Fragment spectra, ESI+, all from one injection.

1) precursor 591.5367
strong (>30%): 95.0859 [C7H11+] 97.1015 [C7H13+] 109.1016 [C8H13+] 591.5370 [C38H71O4+ (precursor)]
medium (5-30%): 111.1173 [C8H15+] 121.1017 [C9H13+] 123.1174 [C9H15+] 135.1174 [C10H15+] 137.1331 [C10H17+] 265.2538 [C18H33O+]
Likely formula C38H72O5 ([M+H-H2O]+, ion C38H71O4+). (p = 0.95). tR 28.4 min.

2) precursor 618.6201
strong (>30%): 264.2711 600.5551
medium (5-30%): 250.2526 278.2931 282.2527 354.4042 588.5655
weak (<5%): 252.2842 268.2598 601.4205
Lipid: Cer 18:1;O2/23:0 (C41H81NO3, [M+H-H2O]+). Double-bond positions are not determined. tR 25.1 min.

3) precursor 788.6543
strong (>30%): 184.0741 [C5H15NO4P+]
medium (5-30%): 396.3573 397.3600 647.6351 [C43H83O3+]
weak (<5%): 95.0859 109.1015 123.1172 185.0775 395.3553 [C25H47O3+] 770.7630
Level 4: C45H91NO7P+. tR 25.1 min.

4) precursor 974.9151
strong (>30%): 675.6311 [C44H83O4+] 689.6461 [C45H85O4+]
medium (5-30%): 95.0859 [C7H11+] 109.1016 [C8H13+] 265.2538 [C18H33O+] 577.5219 [C37H69O4+] 589.5211 [C38H69O4+] 591.5369 [C38H71O4+] 673.6173 [C44H81O4+] 701.6458 [C46H85O4+]
Level 3: TG 59:2 | C62H116O6 | [M+NH4]+. tR 29.7 min.

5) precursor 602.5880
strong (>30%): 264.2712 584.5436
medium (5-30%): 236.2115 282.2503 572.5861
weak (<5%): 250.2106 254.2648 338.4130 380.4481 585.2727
[M+H-H2O]+ of Cer 18:1;O2/22:1, C40H77NO3 (rule-based lipid annotation). tR 23.7 min.

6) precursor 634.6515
strong (>30%): 268.3011 [C18H38N+] 616.6419 [C42H82NO+ (loss of H2O)]
medium (5-30%): 286.3118 [C18H40NO+] 366.3748 [C24H48NO+]
weak (<5%): 95.0859 [C7H11+] 97.1016 [C7H13+] 111.1174 [C8H15+] 265.2742 349.3483 [C24H45O+] 634.6532 [C42H84NO2+ (precursor)]
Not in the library, but it fragments like Cer 42:1;O2 offset by -15.9949 = -O. Formula C42H83NO2, [M+H]+. Reads as one oxygen fewer (a deoxy form). The link is tentative. tR 25.3 min.

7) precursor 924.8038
strong (>30%): 95.0860 [C7H11+] 109.1017 [C8H13+] 131.0862 [C10H11+] 201.1650 [C15H21+] 341.3068 [C21H41O3+] 551.5063 [C35H67O4+] 577.5219 [C37H69O4+] 605.5534 [C39H73O4+] 625.5220 [C41H69O4+] 651.5383 [C43H71O4+]
Composition C59H106NO6+; not identified further. (p = 0.99). tR 27.8 min.

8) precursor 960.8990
strong (>30%): 95.0859 [C7H11+] 575.5063 [C37H67O4+] 603.5375 [C39H71O4+] 659.6006 [C43H79O4+] 661.6163 [C43H81O4+] 687.6325 [C45H83O4+] 689.6479 [C45H85O4+]
medium (5-30%): 109.1017 [C8H13+] 577.5212 [C37H69O4+] 663.6315 [C43H83O4+]
triacylglycerol; TG 58:2; C61H114O6; [M+NH4]+. tR 29.6 min.

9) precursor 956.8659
strong (>30%): 95.0859 [C7H11+] 109.1017 [C8H13+] 121.1017 [C9H13+] 577.5218 [C37H69O4+] 629.5533 [C41H73O4+] 631.5687 [C41H75O4+] 633.5844 [C41H77O4+] 655.5690 [C43H75O4+] 657.5844 [C43H77O4+] 683.6006 [C45H79O4+]
[M+NH4]+ of TG 58:4, C61H110O6 (rule-based lipid annotation). tR 28.7 min.

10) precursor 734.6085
strong (>30%): 184.0741 [C5H15NO4P+] 593.5894 [C39H77O3+]
medium (5-30%): 95.0858 [C7H11+] 97.1016 [C7H13+] 99.1172 [C7H15+] 109.1016 [C8H13+] 123.1175 [C9H15+] 239.2377 [C16H31O+] 282.2803 [C18H36NO+] 338.3443 [C22H44NO+]
Composition C41H85NO7P+; not identified further. (p = 0.99). tR 24.3 min.

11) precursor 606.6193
strong (>30%): 266.2858 [C18H36N+] 340.3595 [C22H46NO+] 588.6111 [C40H78NO+ (loss of H2O)]
medium (5-30%): 265.2737 284.2965 [C18H38NO+]
weak (<5%): 95.0860 [C7H11+] 97.1017 [C7H13+] 109.1018 [C8H13+] 264.2703 [C18H34N+] 606.6284
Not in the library, but it fragments like Cer 40:1;O2 offset by -15.9949 = -O. Ion C40H80NO2+, neutral C40H79NO2. Reads as one oxygen fewer (a deoxy form). The scaffold is a hypothesis. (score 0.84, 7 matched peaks). tR 24.6 min.

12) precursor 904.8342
strong (>30%): 603.5367 [C39H71O4+] 605.5522 [C39H73O4+]
medium (5-30%): 95.0858 [C7H11+] 97.1014 [C7H13+] 109.1015 [C8H13+] 121.1015 [C9H13+] 135.1174 [C10H15+] 265.2536 [C18H33O+] 577.5215 [C37H69O4+] 631.5682 [C41H75O4+]
Lipid: TG 54:2 (C57H106O6, [M+NH4]+). Only the total of carbons and double bonds is known. tR 28.7 min.

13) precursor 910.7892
strong (>30%): 95.0839 563.5054 [C36H67O4+] 589.5214 [C38H69O4+] 611.5056 [C40H67O4+] 625.5217 [C41H69O4+] 637.5217 [C42H69O4+]
medium (5-30%): 109.0995 121.0994 135.1149 651.5378 [C43H71O4+]
[M+NH4]+ of TG 55:6, C58H100O6 (rule-based lipid annotation). Sum composition; the individual chains are not resolved. tR 27.4 min.

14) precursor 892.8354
strong (>30%): 591.5394 [C38H71O4+] 593.5950 605.5416 [C38H71NO4+•] 619.5757
medium (5-30%): 563.5428 [C37H71O3+] 565.6122 577.5349 579.6328 607.5880 875.8505
Composition C56H110NO6+; not identified further. (p = 1.00). tR 28.9 min.

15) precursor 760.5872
strong (>30%): 605.5505 [C39H73O4+] 619.5703 [C40H75O4+]
medium (5-30%): 184.0203 742.7222
weak (<5%): 620.2190 700.7141 741.7297
Lipid: PE 37:1 (C42H82NO8P, [M+H]+). Sum composition; the individual chains are not resolved. tR 22.8 min.

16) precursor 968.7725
strong (>30%): 91.0545 [C7H7+] 131.0860 [C10H11+] 184.0740 623.5056 [C41H67O4+]
medium (5-30%): 93.0701 [C7H9+] 95.0858 [C7H11+] 109.1016 [C8H13+] 117.0703 [C9H9+] 119.0859 [C9H11+] 145.1017 [C11H13+]
Lipid: TG 60:12 (C63H98O6, [M+NH4]+). Only the total of carbons and double bonds is known. tR 26.7 min.

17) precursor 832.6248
strong (>30%): 184.0741 [C5H15NO4P+] 385.2754 [C25H37O3+]
medium (5-30%): 185.0778 186.0784 350.3794 [C24H48N+] 448.3567 [C24H51NO4P+]
weak (<5%): 91.0545 93.0701 95.0857 119.0860
Composition C49H87NO7P+; not identified further. (p = 0.97). tR 24.0 min.

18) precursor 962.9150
strong (>30%): 577.5354 661.7090 663.6490 689.6505
medium (5-30%): 549.5037 579.6036 605.5684 633.6008 635.6340 [C42H83O3+] 945.9084
triacylglycerol; TG 58:1; C61H116O6; [M+NH4]+. Sum composition; the individual chains are not resolved. tR 30.0 min.

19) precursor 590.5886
strong (>30%): 250.2540 [C17H32N+] 264.2698 [C18H34N+]
medium (5-30%): 236.2384 [C16H30N+] 238.2541 [C16H32N+] 252.2697 [C17H34N+] 268.2646 [C17H34NO+] 282.2804 [C18H36NO+]
weak (<5%): 224.2384 254.2489 [C16H32NO+] 278.2855 [C19H36N+]
Cer 39:1;O2, C39H77NO3, [M+H-H2O]+; ceramide by its class-specific fragments. Sum composition; the individual chains are not resolved. tR 24.3 min.

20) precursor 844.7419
strong (>30%): 203.1803 [C15H23+] 523.4738 [C33H63O4+]
medium (5-30%): 95.0858 [C7H11+] 109.1016 [C8H13+] 119.0859 [C9H11+] 285.2437 [C17H33O3+] 313.2750 [C19H37O3+] 571.4737 [C37H63O4+] 575.5044 [C37H67O4+] 599.5045 [C39H67O4+]
Lipid: TG 50:4 (C53H94O6, [M+NH4]+). tR 27.2 min.

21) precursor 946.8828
strong (>30%): 95.0859 [C7H11+] 563.5064 [C36H67O4+] 577.5223 [C37H69O4+] 591.5376 [C38H71O4+] 645.5847 [C42H77O4+] 647.6002 [C42H79O4+] 673.6160 [C44H81O4+]
medium (5-30%): 109.1017 [C8H13+] 619.5689 [C40H75O4+] 659.6013 [C43H79O4+]
triacylglycerol; TG 57:2; C60H112O6; [M+NH4]+. Only the total of carbons and double bonds is known. tR 29.2 min.

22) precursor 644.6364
strong (>30%): 264.2697 [C18H34N+] 278.2854 [C19H36N+]
medium (5-30%): 252.2697 [C17H34N+] 266.2854 [C18H36N+] 282.2803 [C18H36NO+] 296.2961 [C19H38NO+] 644.6373 [C43H82NO2+ (precursor)]
weak (<5%): 250.2541 [C17H32N+] 262.2542 626.6268
[M+H-H2O]+ of Cer 43:2;O2, C43H83NO3 (rule-based lipid annotation). Only the total of carbons and double bonds is known. tR 25.0 min.

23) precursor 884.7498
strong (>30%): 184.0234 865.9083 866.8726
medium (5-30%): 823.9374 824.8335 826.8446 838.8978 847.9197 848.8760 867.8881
Unassigned. tR 25.7 min.

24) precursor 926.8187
strong (>30%): 95.0858 [C7H11+] 109.1016 [C8H13+] 121.1017 [C9H13+] 135.1173 [C10H15+] 339.2908 [C21H39O3+] 577.5215 [C37H69O4+] 603.5368 [C39H71O4+] 627.5373 [C41H71O4+] 653.5524 [C43H73O4+]
medium (5-30%): 265.2538 [C18H33O+]
Level 3: TG 56:5 | C59H104O6 | [M+NH4]+. Sum composition; the individual chains are not resolved. tR 28.0 min.

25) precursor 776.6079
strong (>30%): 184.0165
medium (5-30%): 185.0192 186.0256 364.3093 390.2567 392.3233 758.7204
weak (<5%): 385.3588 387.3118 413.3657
No confident match or formula. tR 21.4 min.

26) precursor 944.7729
strong (>30%): 91.0545 [C7H7+] 95.0858 [C7H11+] 119.0860 [C9H11+] 131.0861 [C10H11+] 133.1017 [C10H13+] 184.0741 203.1803 [C15H23+] 313.2750 [C19H37O3+] 599.5049 [C39H67O4+] 623.5060 [C41H67O4+]
triacylglycerol; TG 58:10; C61H98O6; [M+NH4]+. tR 26.9 min.

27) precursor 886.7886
strong (>30%): 95.0857 [C7H11+] 587.5054 [C38H67O4+] 589.5211 [C38H69O4+] 601.5210 [C39H69O4+]
medium (5-30%): 109.1015 [C8H13+] 121.1016 [C9H13+] 135.1173 [C10H15+] 563.5046 [C36H67O4+] 575.5043 [C37H67O4+] 615.5357 [C40H71O4+]
Lipid: TG 53:4 (C56H100O6, [M+NH4]+). tR 27.6 min.

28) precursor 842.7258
strong (>30%): 95.0859 [C7H11+] 97.1017 [C7H13+] 109.1018 [C8H13+] 121.1017 [C9H13+] 123.1173 [C9H15+] 203.1807 [C15H23+] 495.4439 [C31H59O4+] 521.4583 [C33H61O4+] 597.4882 [C39H65O4+] 824.8415
Composition C53H96NO6+; not identified further. (p = 0.98). tR 26.7 min.

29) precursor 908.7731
strong (>30%): 563.5058 [C36H67O4+]
medium (5-30%): 95.0858 [C7H11+] 97.1015 [C7H13+] 109.1016 [C8H13+] 121.1018 [C9H13+] 135.1174 [C10H15+] 609.4899 [C40H65O4+] 623.5056 [C41H67O4+] 635.5060 [C42H67O4+] 649.5222 [C43H69O4+]
[M+NH4]+ of TG 55:7, C58H98O6 (rule-based lipid annotation). tR 27.2 min.

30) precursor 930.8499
strong (>30%): 603.5615 [C39H73NO3+•] 605.6865 629.5649 631.5906 [C38H79O6+] 913.7264
medium (5-30%): 577.5278 601.5422 [C36H73O6+] 633.6151 657.5995 659.6301
Composition C59H112NO6+; not identified further. (p = 1.00). tR 28.7 min.

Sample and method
Sample origin: Homo sapiens
Mass spectrometer: LTQ Orbitrap Velos
Study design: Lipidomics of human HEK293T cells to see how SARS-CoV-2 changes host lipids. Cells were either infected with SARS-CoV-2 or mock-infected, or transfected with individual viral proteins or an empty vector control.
Material: cells
Strain: HEK293T-ACE2
Time: 24 h
Treatment: SARS-CoV-2 infection (USA-WA1/2020)
Title: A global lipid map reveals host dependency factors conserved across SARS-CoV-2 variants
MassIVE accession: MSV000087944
